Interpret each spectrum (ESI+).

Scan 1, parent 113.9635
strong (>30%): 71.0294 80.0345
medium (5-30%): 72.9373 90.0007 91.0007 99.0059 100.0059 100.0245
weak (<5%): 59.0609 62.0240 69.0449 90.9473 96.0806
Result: No confident match or formula. Retention 7.6 min.

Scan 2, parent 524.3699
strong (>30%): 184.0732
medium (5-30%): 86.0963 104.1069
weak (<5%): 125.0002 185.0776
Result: Main product ions: 184.0732 C5H15NO4P+, 104.1069 C5H14NO+, 86.0963 C5H12N+. lysophosphatidylcholine; LPC 18:0; C26H54NO7P; [M+H]+. Retention 7.7 min.

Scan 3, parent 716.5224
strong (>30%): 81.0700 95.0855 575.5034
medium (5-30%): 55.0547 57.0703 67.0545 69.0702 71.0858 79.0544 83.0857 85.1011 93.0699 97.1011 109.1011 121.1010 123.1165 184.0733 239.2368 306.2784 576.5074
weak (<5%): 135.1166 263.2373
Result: Fragment formulas: 575.5034 C37H67O4+, 95.0855 C7H11+, 81.0700 C6H9+, 67.0545 C5H7+. Composition C39H75NO8P+; not identified further. Confidence 1.00. Retention 8.1 min.

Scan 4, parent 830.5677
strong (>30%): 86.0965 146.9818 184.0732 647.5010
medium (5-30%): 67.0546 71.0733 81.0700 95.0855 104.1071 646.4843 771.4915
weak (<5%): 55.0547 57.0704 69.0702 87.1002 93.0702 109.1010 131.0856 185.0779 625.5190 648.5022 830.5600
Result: Fragments: 771.4915 C43H73NaO8P+, 146.9818 C2H5NaO4P+, 86.0965 C5H12N+. Likely formula C46H82NO8P ([M+Na]+, ion C46H82NNaO8P+). Confidence 0.91. Retention 8.1 min.

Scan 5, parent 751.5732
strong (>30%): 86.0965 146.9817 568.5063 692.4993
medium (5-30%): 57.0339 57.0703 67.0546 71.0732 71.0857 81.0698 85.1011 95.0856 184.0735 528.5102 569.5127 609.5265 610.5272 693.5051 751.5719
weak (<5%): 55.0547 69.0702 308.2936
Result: Assigned ions: 692.4993 C38H72NNaO6P+, 146.9817 C2H5NaO4P+, 86.0965 C5H12N+, 71.0857 C5H11+. Likely formula C41H81N2O6P ([M+Na]+, ion C41H81N2NaO6P+). Confidence 0.97. Retention 8.4 min.

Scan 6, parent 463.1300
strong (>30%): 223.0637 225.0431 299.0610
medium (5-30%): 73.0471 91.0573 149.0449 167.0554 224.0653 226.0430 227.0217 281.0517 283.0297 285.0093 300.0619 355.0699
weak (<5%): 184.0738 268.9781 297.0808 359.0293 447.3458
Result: Peaks explained: 281.0517 C16H7F2N2O+, 91.0573 C4H11S+. Composition C23H22F3N2O3S+; not identified further. Confidence 0.99. Retention 8.4 min.

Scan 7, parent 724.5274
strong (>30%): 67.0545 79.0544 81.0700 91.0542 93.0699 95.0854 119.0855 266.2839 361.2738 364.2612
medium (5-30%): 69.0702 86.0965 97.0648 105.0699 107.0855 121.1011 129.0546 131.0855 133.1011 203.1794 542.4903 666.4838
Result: Main product ions: 364.2612 C18H39NO4P+, 361.2738 C23H37O3+, 95.0854 C7H11+, 91.0542 C7H7+. Composition C41H75NO7P+; not identified further. Confidence 1.00. Retention 8.4 min.

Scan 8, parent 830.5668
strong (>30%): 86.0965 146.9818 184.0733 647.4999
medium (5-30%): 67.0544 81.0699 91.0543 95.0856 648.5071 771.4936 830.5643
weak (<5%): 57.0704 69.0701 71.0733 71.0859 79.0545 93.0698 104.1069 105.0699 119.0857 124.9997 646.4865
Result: Main product ions: 771.4936 C43H73NaO8P+, 146.9818 C2H5NaO4P+, 86.0965 C5H12N+. Likely formula C46H82NO8P ([M+Na]+, ion C46H82NNaO8P+). Confidence 0.92. Retention 8.7 min.

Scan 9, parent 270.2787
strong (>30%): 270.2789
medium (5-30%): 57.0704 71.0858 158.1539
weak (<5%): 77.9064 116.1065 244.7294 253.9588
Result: Fragment formulas: 158.1539 C9H20NO+, 71.0858 C5H11+, 57.0704 C4H9+. Likely formula C17H35NO ([M+H]+, ion C17H36NO+). Confidence 0.95. Retention 8.7 min.
Ranked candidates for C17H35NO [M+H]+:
- N,N-bis(2-ethylhexyl)formamide, CCCCC(CC)CN(C=O)CC(CC)CCCC: 0.28
- N,N-dioctylformamide, CCCCCCCCN(C=O)CCCCCCCC: 0.06
- N-octylnonanamide, CCCCCCCCNC(=O)CCCCCCCC: 0.04
- something else: 0.62

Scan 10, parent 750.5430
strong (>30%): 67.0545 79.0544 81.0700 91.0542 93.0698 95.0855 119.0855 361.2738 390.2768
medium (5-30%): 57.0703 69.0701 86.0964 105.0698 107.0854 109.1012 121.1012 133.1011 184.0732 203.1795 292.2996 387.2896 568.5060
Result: Fragment formulas: 390.2768 C20H41NO4P+, 361.2738 C23H37O3+. Composition C43H77NO7P+; not identified further. Confidence 1.00. Retention 8.8 min.

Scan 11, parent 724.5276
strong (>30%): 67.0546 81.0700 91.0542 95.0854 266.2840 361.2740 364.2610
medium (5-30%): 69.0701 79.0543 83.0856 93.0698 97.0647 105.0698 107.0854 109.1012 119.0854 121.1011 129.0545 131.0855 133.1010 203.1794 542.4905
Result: Assigned ions: 364.2610 C18H39NO4P+, 361.2740 C23H37O3+, 81.0700 C6H9+. Composition C41H75NO7P+; not identified further. Confidence 1.00. Retention 8.9 min.

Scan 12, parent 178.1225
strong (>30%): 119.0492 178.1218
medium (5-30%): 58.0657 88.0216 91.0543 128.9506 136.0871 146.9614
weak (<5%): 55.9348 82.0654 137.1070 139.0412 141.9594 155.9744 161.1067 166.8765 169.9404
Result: Composition C11H16NO+; not identified further. Confidence 0.95. Retention 9.1 min.
Ranked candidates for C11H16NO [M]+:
- (2-formylphenyl)methyl-trimethylazanium, C[N+](C)(C)Cc1ccccc1C=O: 0.26
- trimethyl(phenacyl)azanium, C[N+](C)(C)CC(=O)c1ccccc1: 0.12
- (3-formylphenyl)methyl-trimethylazanium, C[N+](C)(C)Cc1cccc(C=O)c1: 0.10
- (4-formylphenyl)methyl-trimethylazanium, C[N+](C)(C)Cc1ccc(C=O)cc1: 0.07
- something else: 0.45

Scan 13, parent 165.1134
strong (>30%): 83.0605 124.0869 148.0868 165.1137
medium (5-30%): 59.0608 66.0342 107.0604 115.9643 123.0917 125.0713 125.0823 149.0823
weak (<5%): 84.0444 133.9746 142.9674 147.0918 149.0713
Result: Assigned ions: 148.0868 C8H10N3+, 125.0823 C5H9N4+, 124.0869 C6H10N3+, 83.0605 C4H7N2+. Composition C8H13N4+; not identified further. Confidence 1.00. Retention 9.1 min.

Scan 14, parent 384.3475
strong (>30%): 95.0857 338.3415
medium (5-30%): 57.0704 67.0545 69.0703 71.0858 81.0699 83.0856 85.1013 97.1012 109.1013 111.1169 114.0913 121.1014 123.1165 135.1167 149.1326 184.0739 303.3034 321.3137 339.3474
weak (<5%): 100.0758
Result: Peaks explained: 338.3415 C22H44NO+, 321.3137 C22H41O+, 97.1012 C7H13+, 95.0857 C7H11+, 83.0856 C6H11+, 69.0703 C5H9+. Likely formula C23H45NO3 ([M+H]+, ion C23H46NO3+). Confidence 0.94. Retention 9.2 min.

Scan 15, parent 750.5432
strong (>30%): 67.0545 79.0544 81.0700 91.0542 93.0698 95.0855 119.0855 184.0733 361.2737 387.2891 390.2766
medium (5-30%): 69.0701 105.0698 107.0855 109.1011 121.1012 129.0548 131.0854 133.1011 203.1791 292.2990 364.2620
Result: Peaks explained: 390.2766 C20H41NO4P+, 387.2891 C25H39O3+, 361.2737 C23H37O3+, 184.0733 C5H15NO4P+, 95.0855 C7H11+, 81.0700 C6H9+. Composition C43H77NO7P+; not identified further. Confidence 1.00. Retention 9.3 min.

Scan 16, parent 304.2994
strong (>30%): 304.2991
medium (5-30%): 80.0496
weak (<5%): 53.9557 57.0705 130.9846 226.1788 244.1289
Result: Fragments: 80.0496 C5H6N+, 57.0705 C4H9+. Composition C21H38N+; not identified further. Confidence 1.00. Retention 9.5 min.

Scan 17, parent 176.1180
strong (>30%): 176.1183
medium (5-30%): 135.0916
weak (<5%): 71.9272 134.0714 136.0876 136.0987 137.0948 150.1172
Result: Assigned ions: 136.0876 C7H10N3+, 135.0916 C8H11N2+, 134.0714 C7H8N3+. Composition C10H14N3+; not identified further. Confidence 0.94. Retention 9.5 min.

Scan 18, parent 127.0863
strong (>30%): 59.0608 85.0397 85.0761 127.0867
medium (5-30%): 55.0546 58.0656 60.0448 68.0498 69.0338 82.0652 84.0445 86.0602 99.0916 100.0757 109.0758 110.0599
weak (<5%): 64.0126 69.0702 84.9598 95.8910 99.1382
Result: Main product ions: 85.0761 C4H9N2+, 85.0397 C3H5N2O+, 69.0338 C4H5O+, 68.0498 C4H6N+, 59.0608 C2H7N2+, 58.0656 C3H8N+. Composition C6H11N2O+; not identified further. Confidence 1.00. Retention 9.5 min.

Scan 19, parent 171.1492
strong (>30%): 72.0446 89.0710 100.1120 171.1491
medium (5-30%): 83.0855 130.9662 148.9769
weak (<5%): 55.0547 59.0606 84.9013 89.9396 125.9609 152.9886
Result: Fragments: 100.1120 C6H14N+, 89.0710 C3H9N2O+. Likely formula C9H18N2O ([M+H]+, ion C9H19N2O+). Confidence 0.91. Retention 9.6 min.

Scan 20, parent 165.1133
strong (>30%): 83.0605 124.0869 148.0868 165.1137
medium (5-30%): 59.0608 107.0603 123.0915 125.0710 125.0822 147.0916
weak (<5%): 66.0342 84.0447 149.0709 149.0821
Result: Fragments: 148.0868 C8H10N3+, 125.0822 C5H9N4+, 124.0869 C6H10N3+, 83.0605 C4H7N2+. Composition C8H13N4+; not identified further. Confidence 1.00. Retention 9.6 min.

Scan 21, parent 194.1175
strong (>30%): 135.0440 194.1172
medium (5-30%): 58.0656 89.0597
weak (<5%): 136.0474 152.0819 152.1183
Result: Peaks explained: 135.0440 C8H7O2+, 58.0656 C3H8N+. Composition C11H16NO2+; not identified further. Confidence 1.00. Retention 9.6 min.
Ranked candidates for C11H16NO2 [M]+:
- (4-carboxyphenyl)methyl-trimethylazanium, C[N+](C)(C)Cc1ccc(C(=O)O)cc1: 0.34
- something else: 0.66

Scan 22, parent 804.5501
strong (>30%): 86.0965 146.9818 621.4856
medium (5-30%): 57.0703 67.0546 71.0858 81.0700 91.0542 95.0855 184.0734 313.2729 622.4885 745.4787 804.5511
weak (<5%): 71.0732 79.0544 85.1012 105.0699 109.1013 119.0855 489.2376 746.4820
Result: Main product ions: 745.4787 C41H71NaO8P+, 146.9818 C2H5NaO4P+, 95.0855 C7H11+, 86.0965 C5H12N+. Likely formula C44H80NO8P ([M+Na]+, ion C44H80NNaO8P+). Likely class: Glycerophospholipids. Confidence 0.94. Retention 9.8 min.

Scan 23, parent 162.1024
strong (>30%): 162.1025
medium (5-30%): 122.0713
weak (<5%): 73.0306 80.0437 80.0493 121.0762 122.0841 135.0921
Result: Composition C9H12N3+; not identified further. Confidence 1.00. Retention 9.9 min.

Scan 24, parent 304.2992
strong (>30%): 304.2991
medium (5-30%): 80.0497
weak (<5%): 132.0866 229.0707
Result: Composition C21H38N+; not identified further. Confidence 1.00. Retention 10.0 min.

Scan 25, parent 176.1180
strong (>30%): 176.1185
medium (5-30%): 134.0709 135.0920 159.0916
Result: Fragment formulas: 159.0916 C10H11N2+, 135.0920 C8H11N2+, 134.0709 C7H8N3+. Composition C10H14N3+; not identified further. Confidence 0.99. Retention 10.0 min.

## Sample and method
Organism: Homo sapiens
Mass spectrometer: Q Exactive
Dose: dilution factor 625
Method: Kinetex 1.3 um C18
Extract: 80% ethanol
Material: serum (NIST SRM 1950)
Title: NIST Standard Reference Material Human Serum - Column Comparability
